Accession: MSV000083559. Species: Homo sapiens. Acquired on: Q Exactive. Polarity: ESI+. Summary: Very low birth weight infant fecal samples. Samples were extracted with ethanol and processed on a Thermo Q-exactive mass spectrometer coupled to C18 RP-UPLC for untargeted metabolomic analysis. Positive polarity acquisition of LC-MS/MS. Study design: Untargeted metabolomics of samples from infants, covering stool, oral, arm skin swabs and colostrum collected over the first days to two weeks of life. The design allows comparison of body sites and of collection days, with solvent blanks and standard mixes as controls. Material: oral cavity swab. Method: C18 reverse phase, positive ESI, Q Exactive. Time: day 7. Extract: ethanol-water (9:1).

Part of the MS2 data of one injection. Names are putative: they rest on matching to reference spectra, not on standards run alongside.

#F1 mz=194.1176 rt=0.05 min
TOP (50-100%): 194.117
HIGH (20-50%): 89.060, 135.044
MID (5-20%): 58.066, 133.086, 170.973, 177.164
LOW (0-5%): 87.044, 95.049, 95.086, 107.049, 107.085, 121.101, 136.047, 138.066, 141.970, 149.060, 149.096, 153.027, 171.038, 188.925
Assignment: Ion formula C11H16NO2+; adduct and structure open.
Fragment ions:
- 194.117 C11H16NO2+ precursor
- 135.044 C8H7O2+ (loss of C3H9N)
- 121.101 C9H13+ (loss of C2H3NO2)
- 107.085 C8H11+ (loss of C3H5NO2)
- 107.049 C7H7O+ (loss of C4H9NO)
- 95.086 C7H11+ (loss of C4H5NO2)
- 58.066 C3H8N+ (loss of C8H8O2)
Chance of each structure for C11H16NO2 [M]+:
- 0.15 (4-carboxyphenyl)methyl-trimethylazanium, C[N+](C)(C)Cc1ccc(C(=O)O)cc1
- 0.85 something else

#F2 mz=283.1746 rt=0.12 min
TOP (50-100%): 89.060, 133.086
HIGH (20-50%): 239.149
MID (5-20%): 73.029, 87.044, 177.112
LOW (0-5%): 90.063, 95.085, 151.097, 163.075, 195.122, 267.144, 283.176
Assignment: Putatively Hexaethylene glycol (C12H26O7, [M+H]+): OCCOCCOCCOCCOCCOCCO. Class: Organic oxygen compounds > Organooxygen compounds.
Fragment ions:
- 283.176 C12H27O7+ precursor
- 239.149 C10H23O6+ (loss of C2H4O)
- 195.122 C8H19O5+ (piece *OCCOCCOCCOCCO)
- 177.112 C8H17O4+ (piece *CCOCCOCCOCCO)
- 151.097 C6H15O4+ (piece *OCCOCCOCCO)
- 133.086 C6H13O3+ (piece *CCOCCOCCO)
- 89.060 C4H9O2+ (piece *CCOCCO)
- 87.044 C4H7O2+ (loss of C8H20O5)

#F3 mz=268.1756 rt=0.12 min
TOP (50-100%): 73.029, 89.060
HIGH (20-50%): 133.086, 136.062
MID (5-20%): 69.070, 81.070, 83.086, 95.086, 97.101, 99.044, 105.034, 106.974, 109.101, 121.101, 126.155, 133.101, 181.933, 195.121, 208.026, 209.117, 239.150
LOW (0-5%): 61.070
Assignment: Likely formula C11H22O6 ([M+NH4]+, ion C11H26NO6+).
Fragment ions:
- 239.150 C10H23O6+ (loss of CH3N)
- 133.101 C10H13+ (loss of CH13NO6)
- 133.086 C6H13O3+ (loss of C5H13NO3)
- 121.101 C9H13+ (loss of C2H13NO6)
- 109.101 C8H13+ (loss of C3H13NO6)
- 105.034 C7H5O+ (loss of C4H21NO5)
- 99.044 C5H7O2+ (loss of C6H19NO4)
- 97.101 C7H13+ (loss of C4H13NO6)
- 95.086 C7H11+ (loss of C4H15NO6)
- 89.060 C4H9O2+ (loss of C7H17NO4)
- 83.086 C6H11+ (loss of C5H15NO6)
- 81.070 C6H9+ (loss of C5H17NO6)
- 73.029 C3H5O2+ (loss of C8H21NO4)
- 69.070 C5H9+ (loss of C6H17NO6)
Chance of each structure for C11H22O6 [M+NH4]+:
- 0.10 CCOCCOCCOCCOCCOC=O (in silico)
- 0.09 3-[2-[2-[2-(2-hydroxyethoxy)ethoxy]ethoxy]ethoxy]propanal, O=CCCOCCOCCOCCOCCO
- 0.04 2-[2-[2-[2-(oxiran-2-ylmethoxy)ethoxy]ethoxy]ethoxy]ethanol, OCCOCCOCCOCCOCC1CO1
- 0.77 something else

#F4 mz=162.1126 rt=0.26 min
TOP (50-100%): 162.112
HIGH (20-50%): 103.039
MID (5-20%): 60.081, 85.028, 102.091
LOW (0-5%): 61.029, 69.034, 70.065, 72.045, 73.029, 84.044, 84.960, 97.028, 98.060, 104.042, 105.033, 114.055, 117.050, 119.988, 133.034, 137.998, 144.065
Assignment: Ion formula C7H16NO3+; adduct and structure open.
Fragment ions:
- 162.112 C7H16NO3+ precursor
- 103.039 C4H7O3+ (loss of C3H9N)
- 102.091 C5H12NO+ (loss of C2H4O2)
- 85.028 C4H5O2+ (loss of C3H11NO)
- 84.044 C4H6NO+ (loss of C3H10O2)
- 73.029 C3H5O2+ (loss of C4H11NO)
- 70.065 C4H8N+ (loss of C3H8O3)
- 61.029 C2H5O2+ (loss of C5H11NO)
- 60.081 C3H10N+ (loss of C4H6O3)

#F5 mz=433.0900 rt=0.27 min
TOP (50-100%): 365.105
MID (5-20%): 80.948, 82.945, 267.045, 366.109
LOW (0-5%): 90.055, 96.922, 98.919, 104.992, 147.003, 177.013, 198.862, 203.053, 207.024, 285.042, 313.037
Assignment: Unknown.

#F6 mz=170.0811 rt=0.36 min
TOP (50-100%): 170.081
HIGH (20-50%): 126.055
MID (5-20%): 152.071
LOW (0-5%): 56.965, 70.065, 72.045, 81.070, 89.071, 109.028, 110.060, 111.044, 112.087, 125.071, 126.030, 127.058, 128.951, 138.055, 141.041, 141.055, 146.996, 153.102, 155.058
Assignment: Ion formula C8H12NO3+; adduct and structure open.
Fragment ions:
- 170.081 C8H12NO3+ precursor
- 155.058 C7H9NO3+•
- 152.071 C8H10NO2+ (loss of H2O)
- 141.055 C7H9O3+ (loss of CH3N)
- 138.055 C7H8NO2+ (loss of CH4O)
- 126.055 C6H8NO2+ (loss of C2H4O)
- 126.030 C6H6O3+•
- 111.044 C6H7O2+ (loss of C2H5NO)
- 110.060 C6H8NO+ (loss of C2H4O2)
- 109.028 C6H5O2+ (loss of C2H7NO)
- 81.070 C6H9+ (loss of C2H3NO3)
- 72.045 C3H6NO+ (loss of C5H6O2)
- 70.065 C4H8N+ (loss of C4H4O3)
Chance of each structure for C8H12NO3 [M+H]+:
- 0.31 1-(2-hydroxyethyl)-2-methylpyridin-1-ium-3,4-diol, Cc1c(O)c(O)cc[n+]1CCO
- 0.69 something else

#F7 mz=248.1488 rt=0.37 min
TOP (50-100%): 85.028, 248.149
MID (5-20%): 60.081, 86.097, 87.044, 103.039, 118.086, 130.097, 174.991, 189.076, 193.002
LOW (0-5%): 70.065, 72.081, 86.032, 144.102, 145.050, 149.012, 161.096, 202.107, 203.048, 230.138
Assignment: [M+H]+ of CAR 4:0;O, C11H21NO5 (rule-based lipid annotation).
Fragment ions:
- 248.149 C11H22NO5+ precursor
- 189.076 C8H13O5+ (loss of C3H9N)
- 145.050 C6H9O4+ (loss of C5H13NO)
- 118.086 C5H12NO2+ (loss of C6H10O3)
- 103.039 C4H7O3+ (loss of C7H15NO2)
- 87.044 C4H7O2+ (loss of C7H15NO3)
- 86.097 C5H12N+ (loss of C6H10O5)
- 85.028 C4H5O2+ (loss of C7H17NO3)
- 72.081 C4H10N+ (loss of C7H12O5)
- 60.081 C3H10N+ (loss of C8H12O5)

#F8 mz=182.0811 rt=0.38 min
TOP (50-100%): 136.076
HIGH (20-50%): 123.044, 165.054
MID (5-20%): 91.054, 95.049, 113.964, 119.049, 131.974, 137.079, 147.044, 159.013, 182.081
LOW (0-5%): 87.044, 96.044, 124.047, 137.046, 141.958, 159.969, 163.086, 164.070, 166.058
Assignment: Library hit: Tyrosine; C9H11NO3; [M+H]+; c1cc(CC(N)C(=O)O)ccc1O. (Carboxylic acids and derivatives).
Fragment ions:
- 182.081 C9H12NO3+ precursor
- 165.054 C9H9O3+ (loss of NH3)
- 147.044 C9H7O2+ (loss of H2O + NH3)
- 136.076 C8H10NO+ (loss of CH2O2)
- 123.044 C7H7O2+ (loss of C2H5NO)
- 119.049 C8H7O+ (loss of CH5NO2)
- 95.049 C6H7O+ (loss of C3H5NO2)
- 91.054 C7H7+ (loss of C2H5NO3)

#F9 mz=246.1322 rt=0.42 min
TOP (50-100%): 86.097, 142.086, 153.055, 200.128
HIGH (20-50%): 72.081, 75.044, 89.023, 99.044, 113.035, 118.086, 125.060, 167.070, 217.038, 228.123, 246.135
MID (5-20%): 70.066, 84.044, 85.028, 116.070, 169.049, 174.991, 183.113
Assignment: Ion formula probably C11H20NO5+. Class: Carboxylic acids and derivatives.
Fragment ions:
- 246.135 C11H20NO5+ precursor
- 228.123 C11H18NO4+ (loss of H2O)
- 200.128 C10H18NO3+ (loss of CH2O2)
- 169.049 C8H9O4+ (loss of C3H11NO)
- 167.070 C9H11O3+ (loss of C2H9NO2)
- 153.055 C8H9O3+ (loss of C3H11NO2)
- 142.086 C7H12NO2+ (loss of C4H8O3)
- 125.060 C7H9O2+ (loss of C4H11NO3)
- 118.086 C5H12NO2+ (loss of C6H8O3)
- 116.070 C5H10NO2+ (loss of C6H10O3)
- 99.044 C5H7O2+ (loss of C6H13NO3)
- 89.023 C3H5O3+ (loss of C8H15NO2)
- 86.097 C5H12N+ (loss of C6H8O5)
- 85.028 C4H5O2+ (loss of C7H15NO3)
- 84.044 C4H6NO+ (loss of C7H14O4)
- 75.044 C3H7O2+ (loss of C8H13NO3)
- 72.081 C4H10N+ (loss of C7H10O5)
- 70.066 C4H8N+ (loss of C7H12O5)

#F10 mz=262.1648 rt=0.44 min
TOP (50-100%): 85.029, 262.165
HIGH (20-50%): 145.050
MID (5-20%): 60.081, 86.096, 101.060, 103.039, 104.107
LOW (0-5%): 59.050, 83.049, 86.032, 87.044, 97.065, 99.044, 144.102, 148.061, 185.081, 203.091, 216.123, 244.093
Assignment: CAR 5:0;O, C12H23NO5, [M+H]+; acylcarnitine by its class-specific fragments.
Fragment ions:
- 262.165 C12H24NO5+ precursor
- 185.081 C9H13O4+ (loss of C3H11NO)
- 145.050 C6H9O4+ (loss of C6H15NO)
- 104.107 C5H14NO+ (loss of C7H10O4)
- 103.039 C4H7O3+ (loss of C8H17NO2)
- 101.060 C5H9O2+ (loss of C7H15NO3)
- 86.096 C5H12N+ (loss of C7H12O5)
- 85.029 C4H5O2+ (loss of C8H19NO3)
- 60.081 C3H10N+

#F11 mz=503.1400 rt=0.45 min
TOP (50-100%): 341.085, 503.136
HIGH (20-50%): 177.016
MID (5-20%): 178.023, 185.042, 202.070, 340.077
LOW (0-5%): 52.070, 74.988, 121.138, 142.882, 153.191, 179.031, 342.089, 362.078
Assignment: Likely formula C19H28O14 ([M+Na]+, ion C19H28NaO14+). Class: Organooxygen compounds.
Fragment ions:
- 503.136 C19H28NaO14+ precursor
- 341.085 C13H18NaO9+ (loss of C6H10O5)
- 340.077 C13H17NaO9+•
- 185.042 C6H10NaO5+
- 179.031 C7H8NaO4+
- 178.023 C7H7NaO4+•
- 177.016 C7H6NaO4+
Chance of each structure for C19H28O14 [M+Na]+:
- 0.11 COc1cc(O)cc(OC2OC(CO)C(O)C(O)C2O)c1OC1OC(CO)C(O)C(O)C1O (in silico)
- 0.04 COc1c(OC2OC(CO)C(O)C(O)C2O)ccc(OC2OC(CO)C(O)C(O)C2O)c1O (in silico)
- 0.04 COc1cc(OC2OC(CO)C(O)C(O)C2O)cc(O)c1OC1OC(CO)C(O)C(O)C1O (in silico)
- 0.81 something else

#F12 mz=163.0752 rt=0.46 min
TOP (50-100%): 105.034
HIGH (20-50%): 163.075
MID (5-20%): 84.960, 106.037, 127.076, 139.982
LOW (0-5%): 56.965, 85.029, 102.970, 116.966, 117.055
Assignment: Ion formula C10H11O2+; adduct and structure open.
Fragment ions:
- 163.075 C10H11O2+ precursor
- 105.034 C7H5O+ (loss of C3H6O)
- 85.029 C4H5O2+ (loss of C6H6)
Chance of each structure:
- 0.26 Benzoylacetone, CC(=O)CC(=O)c1ccccc1 as [M+H]+
- 0.06 3-hydroxypropyl benzoate, O=C(OCCCO)c1ccccc1 as [M+H-H2O]+
- 0.06 Allyl benzoate, C=CCOC(=O)c1ccccc1 as [M+H]+
- 0.04 CC(C)C(=O)c1ccc(O)c(O)c1 as [M+H-H2O]+
- 0.58 something else

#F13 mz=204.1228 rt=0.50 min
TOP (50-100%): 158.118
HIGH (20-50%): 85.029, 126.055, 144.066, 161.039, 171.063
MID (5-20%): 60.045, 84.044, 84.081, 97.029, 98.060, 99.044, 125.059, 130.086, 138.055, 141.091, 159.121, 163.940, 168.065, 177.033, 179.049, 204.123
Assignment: Ion formula C9H18NO4+; adduct and structure open. Class: Carboxylic acids and derivatives.
Fragment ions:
- 204.123 C9H18NO4+ precursor
- 158.118 C8H16NO2+ (loss of CH2O2)
- 144.066 C6H10NO3+ (loss of C3H8O)
- 141.091 C8H13O2+ (loss of CH5NO2)
- 138.055 C7H8NO2+ (loss of C2H10O2)
- 130.086 C6H12NO2+ (loss of C3H6O2)
- 126.055 C6H8NO2+ (loss of C3H10O2)
- 125.059 C7H9O2+ (loss of C2H9NO2)
- 99.044 C5H7O2+ (loss of C4H11NO2)
- 98.060 C5H8NO+ (loss of C4H10O3)
- 97.029 C5H5O2+ (loss of C4H13NO2)
- 85.029 C4H5O2+ (loss of C5H13NO2)
- 84.081 C5H10N+ (loss of C4H8O4)
- 84.044 C4H6NO+ (loss of C5H12O3)
- 60.045 C2H6NO+ (loss of C7H12O3)

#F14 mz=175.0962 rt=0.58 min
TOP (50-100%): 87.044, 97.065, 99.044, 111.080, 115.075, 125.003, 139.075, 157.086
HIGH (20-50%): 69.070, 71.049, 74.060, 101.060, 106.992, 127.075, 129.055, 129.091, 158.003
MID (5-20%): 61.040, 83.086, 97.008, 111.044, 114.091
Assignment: Ion formula C8H15O4+; adduct and structure open.
Fragment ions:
- 157.086 C8H13O3+ (loss of H2O)
- 139.075 C8H11O2+ (loss of 2 H2O)
- 129.091 C7H13O2+ (loss of CH2O2)
- 129.055 C6H9O3+ (loss of C2H6O)
- 127.075 C7H11O2+ (loss of CH4O2)
- 115.075 C6H11O2+ (loss of C2H4O2)
- 111.080 C7H11O+ (loss of CH2O2 + H2O)
- 111.044 C6H7O2+ (loss of C2H8O2)
- 101.060 C5H9O2+ (loss of C3H6O2)
- 99.044 C5H7O2+ (loss of C3H8O2)
- 97.065 C6H9O+ (loss of C2H6O3)
- 87.044 C4H7O2+ (loss of C4H8O2)
- 83.086 C6H11+ (loss of C2H4O4)
- 71.049 C4H7O+ (loss of C4H8O3)
- 69.070 C5H9+ (loss of C3H6O4)

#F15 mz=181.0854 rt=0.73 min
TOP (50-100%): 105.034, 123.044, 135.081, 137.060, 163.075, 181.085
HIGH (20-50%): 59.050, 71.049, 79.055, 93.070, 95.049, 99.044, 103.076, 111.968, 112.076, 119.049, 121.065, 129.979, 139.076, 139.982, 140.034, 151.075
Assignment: Ion formula C10H13O3+; adduct and structure open.
Fragment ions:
- 181.085 C10H13O3+ precursor
- 163.075 C10H11O2+ (loss of H2O)
- 151.075 C9H11O2+ (loss of CH2O)
- 139.076 C8H11O2+ (loss of C2H2O)
- 137.060 C8H9O2+ (loss of C2H4O)
- 135.081 C9H11O+ (loss of CH2O2)
- 123.044 C7H7O2+ (loss of C3H6O)
- 121.065 C8H9O+ (loss of C2H4O2)
- 119.049 C8H7O+ (loss of C2H6O2)
- 105.034 C7H5O+ (loss of C3H8O2)
- 99.044 C5H7O2+ (loss of C5H6O)
- 95.049 C6H7O+ (loss of C4H6O2)
- 93.070 C7H9+ (loss of C3H4O3)
- 79.055 C6H7+ (loss of C4H6O3)
- 71.049 C4H7O+ (loss of C6H6O2)
- 59.050 C3H7O+ (loss of C7H6O2)

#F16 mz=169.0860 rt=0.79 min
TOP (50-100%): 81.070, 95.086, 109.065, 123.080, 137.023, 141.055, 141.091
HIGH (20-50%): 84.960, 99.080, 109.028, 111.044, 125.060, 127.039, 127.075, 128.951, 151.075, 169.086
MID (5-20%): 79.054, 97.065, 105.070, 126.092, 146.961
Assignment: Ion formula C9H13O3+; adduct and structure open.
Fragment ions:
- 169.086 C9H13O3+ precursor
- 151.075 C9H11O2+ (loss of H2O)
- 141.091 C8H13O2+ (loss of CO)
- 141.055 C7H9O3+ (loss of C2H4)
- 127.075 C7H11O2+ (loss of C2H2O)
- 127.039 C6H7O3+ (loss of C3H6)
- 125.060 C7H9O2+ (loss of C2H4O)
- 123.080 C8H11O+ (loss of CH2O2)
- 111.044 C6H7O2+ (loss of C3H6O)
- 109.065 C7H9O+ (loss of C2H4O2)
- 109.028 C6H5O2+ (loss of C3H8O)
- 105.070 C8H9+ (loss of CH2O2 + H2O)
- 99.080 C6H11O+ (loss of C3H2O2)
- 97.065 C6H9O+ (loss of C3H4O2)
- 95.086 C7H11+ (loss of C2H2O3)
- 81.070 C6H9+ (loss of C3H4O3)
- 79.054 C6H7+ (loss of C3H6O3)

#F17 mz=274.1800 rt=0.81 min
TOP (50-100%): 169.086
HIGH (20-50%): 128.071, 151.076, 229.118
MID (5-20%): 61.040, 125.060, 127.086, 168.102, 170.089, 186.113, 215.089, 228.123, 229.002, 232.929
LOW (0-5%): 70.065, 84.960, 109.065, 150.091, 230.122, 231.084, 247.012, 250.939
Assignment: Unassigned.

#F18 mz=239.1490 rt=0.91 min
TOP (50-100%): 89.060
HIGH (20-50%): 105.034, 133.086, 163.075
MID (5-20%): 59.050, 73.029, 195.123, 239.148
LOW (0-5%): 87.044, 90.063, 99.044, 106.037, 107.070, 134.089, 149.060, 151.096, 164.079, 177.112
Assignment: Ion formula C10H23O6+; adduct and structure open. Class: Organooxygen compounds. May be an in-source fragment.
Fragment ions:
- 239.148 C10H23O6+ precursor
- 195.123 C8H19O5+ (loss of C2H4O)
- 133.086 C6H13O3+ (loss of C4H10O3)
- 105.034 C7H5O+ (loss of C3H18O5)
- 89.060 C4H9O2+ (loss of C6H14O4)
- 73.029 C3H5O2+ (loss of C7H18O4)
- 59.050 C3H7O+ (loss of C7H16O5)

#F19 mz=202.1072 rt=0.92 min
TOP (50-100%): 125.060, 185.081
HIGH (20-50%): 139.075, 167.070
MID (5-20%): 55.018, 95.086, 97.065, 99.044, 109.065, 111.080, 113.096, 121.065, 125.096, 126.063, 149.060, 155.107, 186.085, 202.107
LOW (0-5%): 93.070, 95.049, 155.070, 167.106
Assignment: Ion formula C9H16NO4+; adduct and structure open.
Fragment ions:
- 202.107 C9H16NO4+ precursor
- 185.081 C9H13O4+ (loss of NH3)
- 167.070 C9H11O3+ (loss of H2O + NH3)
- 155.070 C8H11O3+ (loss of CH5NO)
- 149.060 C9H9O2+ (loss of 2 H2O + NH3)
- 139.075 C8H11O2+ (loss of CH5NO2)
- 125.096 C8H13O+ (loss of CH3NO3)
- 125.060 C7H9O2+ (loss of C2H7NO2)
- 121.065 C8H9O+ (loss of CH7NO3)
- 113.096 C7H13O+ (loss of C2H3NO3)
- 111.080 C7H11O+ (loss of C2H5NO3)
- 109.065 C7H9O+ (loss of C2H7NO3)
- 99.044 C5H7O2+ (loss of C4H9NO2)
- 97.065 C6H9O+ (loss of C3H7NO3)
- 95.086 C7H11+ (loss of C2H5NO4)
- 95.049 C6H7O+ (loss of C3H9NO3)
- 93.070 C7H9+ (loss of C2H7NO4)
- 55.018 C3H3O+ (loss of C6H13NO3)

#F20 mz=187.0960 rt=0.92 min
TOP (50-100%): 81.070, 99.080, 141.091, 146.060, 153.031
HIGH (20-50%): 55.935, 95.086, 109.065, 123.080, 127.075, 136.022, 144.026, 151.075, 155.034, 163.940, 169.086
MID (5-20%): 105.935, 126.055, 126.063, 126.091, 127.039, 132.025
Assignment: Likely formula C9H14O4 ([M+H]+, ion C9H15O4+).
Fragment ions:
- 169.086 C9H13O3+ (loss of H2O)
- 151.075 C9H11O2+ (loss of 2 H2O)
- 141.091 C8H13O2+ (loss of CH2O2)
- 127.075 C7H11O2+ (loss of C2H4O2)
- 127.039 C6H7O3+ (loss of C3H8O)
- 123.080 C8H11O+ (loss of CH2O2 + H2O)
- 109.065 C7H9O+ (loss of C2H6O3)
- 99.080 C6H11O+ (loss of C3H4O3)
- 95.086 C7H11+ (loss of C2H4O4)
- 81.070 C6H9+ (loss of C3H6O4)

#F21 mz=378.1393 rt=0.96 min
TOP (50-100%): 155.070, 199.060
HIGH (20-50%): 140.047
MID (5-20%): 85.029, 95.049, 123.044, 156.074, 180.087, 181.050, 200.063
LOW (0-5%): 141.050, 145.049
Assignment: Glucosyringic acid, COc1cc(C(=O)O)cc(OC)c1OC1OC(CO)C(O)C(O)C1O or a close isomer (C15H20O10, [M+NH4]+). Class: Tannins.
Fragment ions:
- 199.060 C9H11O5+ (loss of C6H13NO5)
- 181.050 C9H9O4+ (loss of C6H15NO6)
- 180.087 C6H14NO5+ (loss of C9H10O5)
- 155.070 C8H11O3+
- 145.049 C6H9O4+
- 140.047 C7H8O3+•
- 123.044 C7H7O2+
- 95.049 C6H7O+
- 85.029 C4H5O2+
Chance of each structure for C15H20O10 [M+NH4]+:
- 0.40 Glucosyringic acid, COc1cc(C(=O)O)cc(OC)c1OC1OC(CO)C(O)C(O)C1O
- 0.12 Benzoic acid + 1O, 2MeO, O-Hex, COc1cc(C(=O)OC2OC(CO)C(O)C(O)C2O)cc(OC)c1O
- 0.48 something else

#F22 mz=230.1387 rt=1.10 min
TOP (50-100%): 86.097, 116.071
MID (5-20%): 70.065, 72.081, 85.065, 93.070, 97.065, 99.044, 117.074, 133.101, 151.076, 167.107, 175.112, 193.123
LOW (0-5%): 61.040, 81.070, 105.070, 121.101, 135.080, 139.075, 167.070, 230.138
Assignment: Ion formula C11H20NO4+; adduct and structure open. Class: Carboxylic acids and derivatives.
Fragment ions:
- 230.138 C11H20NO4+ precursor
- 167.107 C10H15O2+ (loss of CH5NO2)
- 167.070 C9H11O3+ (loss of C2H9NO)
- 151.076 C9H11O2+ (loss of C2H9NO2)
- 139.075 C8H11O2+ (loss of C3H9NO2)
- 133.101 C10H13+ (loss of CH7NO4)
- 116.071 C5H10NO2+ (loss of C6H10O2)
- 99.044 C5H7O2+ (loss of C6H13NO2)
- 97.065 C6H9O+ (loss of C5H11NO3)
- 93.070 C7H9+ (loss of C4H11NO4)
- 86.097 C5H12N+ (loss of C6H8O4)
- 85.065 C5H9O+ (loss of C6H11NO3)
- 81.070 C6H9+ (loss of C5H11NO4)
- 72.081 C4H10N+ (loss of C7H10O4)
- 70.065 C4H8N+ (loss of C7H12O4)

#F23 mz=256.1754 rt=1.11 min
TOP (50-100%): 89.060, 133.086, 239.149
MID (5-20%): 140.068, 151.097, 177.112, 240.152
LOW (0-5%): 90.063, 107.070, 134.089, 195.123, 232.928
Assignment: Best structure, with high confidence: pentaethylene glycol, OCCOCCOCCOCCOCCO (C10H22O6, [M+NH4]+). Class: Organooxygen compounds.
Fragment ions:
- 239.149 C10H23O6+ (loss of NH3)
- 195.123 C8H19O5+ (piece *OCCOCCOCCOCCO)
- 177.112 C8H17O4+ (piece *CCOCCOCCOCCO)
- 151.097 C6H15O4+ (piece *OCCOCCOCCO)
- 133.086 C6H13O3+ (piece *CCOCCOCCO)
- 89.060 C4H9O2+ (piece *CCOCCO)
Chance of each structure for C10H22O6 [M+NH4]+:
- 0.91 pentaethylene glycol, OCCOCCOCCOCCOCCO
- 0.09 something else

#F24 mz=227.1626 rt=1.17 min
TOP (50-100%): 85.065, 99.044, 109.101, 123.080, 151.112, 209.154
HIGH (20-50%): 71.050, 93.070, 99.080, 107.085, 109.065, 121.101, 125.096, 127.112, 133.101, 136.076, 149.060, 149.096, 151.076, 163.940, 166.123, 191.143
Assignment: Likely formula C13H22O3 ([M+H]+, ion C13H23O3+).
Fragment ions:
- 209.154 C13H21O2+ (loss of H2O)
- 191.143 C13H19O+ (loss of 2 H2O)
- 151.112 C10H15O+ (loss of C3H8O2)
- 149.096 C10H13O+ (loss of C3H10O2)
- 133.101 C10H13+ (loss of C3H10O3)
- 127.112 C8H15O+ (loss of C5H8O2)
- 125.096 C8H13O+ (loss of C5H10O2)
- 123.080 C8H11O+ (loss of C5H12O2)
- 121.101 C9H13+ (loss of C4H10O3)
- 109.101 C8H13+ (loss of C5H10O3)
- 109.065 C7H9O+ (loss of C6H14O2)
- 107.085 C8H11+ (loss of C5H12O3)
- 99.080 C6H11O+ (loss of C7H12O2)
- 99.044 C5H7O2+ (loss of C8H16O)
- 93.070 C7H9+ (loss of C6H14O3)
- 85.065 C5H9O+ (loss of C8H14O2)
- 71.050 C4H7O+ (loss of C9H16O2)

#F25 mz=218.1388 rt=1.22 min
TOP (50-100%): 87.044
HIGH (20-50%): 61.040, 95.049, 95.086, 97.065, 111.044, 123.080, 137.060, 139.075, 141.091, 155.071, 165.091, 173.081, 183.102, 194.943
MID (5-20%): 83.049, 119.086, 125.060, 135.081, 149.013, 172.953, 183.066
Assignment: Likely formula C10H16O4 ([M+NH4]+, ion C10H20NO4+).
Fragment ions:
- 183.102 C10H15O3+ (loss of H2O + NH3)
- 173.081 C8H13O4+ (loss of C2H7N)
- 165.091 C10H13O2+ (loss of 2 H2O + NH3)
- 155.071 C8H11O3+ (loss of C2H9NO)
- 141.091 C8H13O2+ (loss of C2H7NO2)
- 139.075 C8H11O2+ (loss of C2H9NO2)
- 137.060 C8H9O2+ (loss of C2H11NO2)
- 135.081 C9H11O+ (loss of CH9NO3)
- 125.060 C7H9O2+ (loss of C3H11NO2)
- 123.080 C8H11O+ (loss of C2H9NO3)
- 119.086 C9H11+ (loss of CH9NO4)
- 111.044 C6H7O2+ (loss of C4H13NO2)
- 97.065 C6H9O+ (loss of C4H11NO3)
- 95.086 C7H11+ (loss of C3H9NO4)
- 95.049 C6H7O+ (loss of C4H13NO3)
- 87.044 C4H7O2+ (loss of C6H13NO2)
- 83.049 C5H7O+ (loss of C5H13NO3)
